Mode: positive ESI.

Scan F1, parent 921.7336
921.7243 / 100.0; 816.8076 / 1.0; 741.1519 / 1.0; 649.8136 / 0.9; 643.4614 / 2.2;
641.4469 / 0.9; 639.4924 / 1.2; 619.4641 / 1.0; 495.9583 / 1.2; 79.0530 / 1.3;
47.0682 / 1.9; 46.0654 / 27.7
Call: Not annotated.

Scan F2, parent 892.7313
876.7089 / 8.0; 875.7040 / 34.3 <C57H95O6+ loss of NH3>; 857.6990 / 10.4 <C57H93O5+ loss of H2O + NH3>; 777.5997 / 11.0 <C50H81O6+ loss of C7H17N>; 600.5060 / 12.8;
599.5015 / 52.1 <C39H67O4+>; 598.4911 / 16.0; 597.4870 / 100.0 <C39H65O4+>; 596.4788 / 10.5; 595.4725 / 67.8 <C39H63O4+>;
317.2423 / 15.6; 317.2032 / 11.3; 263.2345 / 16.9 <C18H31O+>; 261.2178 / 14.3; 245.2225 / 9.6;
243.2078 / 9.0; 241.1908 / 12.2; 231.2134 / 8.0; 203.1378 / 7.7; 175.1444 / 9.4;
163.1461 / 18.9; 161.1306 / 11.2; 147.1139 / 19.8; 119.0847 / 10.8 <C9H11+>; 109.1022 / 9.5;
93.0680 / 16.3; 91.0537 / 12.3 <C7H7+>; 67.0530 / 9.4 <C5H7+>
Call: C57H98NO6+; most likely C57H94O6 as [M+NH4]+. No structure assigned. Class: Glycerolipids.

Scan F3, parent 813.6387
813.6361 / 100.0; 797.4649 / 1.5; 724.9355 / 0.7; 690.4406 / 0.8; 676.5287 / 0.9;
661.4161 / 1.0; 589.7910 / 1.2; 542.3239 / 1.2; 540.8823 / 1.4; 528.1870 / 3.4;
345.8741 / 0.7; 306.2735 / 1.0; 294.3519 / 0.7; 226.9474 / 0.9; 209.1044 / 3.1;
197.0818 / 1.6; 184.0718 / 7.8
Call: No confident match or formula.

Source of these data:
Sample origin: Homo sapiens
Mass spectrometer: 6545 Q-TOF LC/MS
Study: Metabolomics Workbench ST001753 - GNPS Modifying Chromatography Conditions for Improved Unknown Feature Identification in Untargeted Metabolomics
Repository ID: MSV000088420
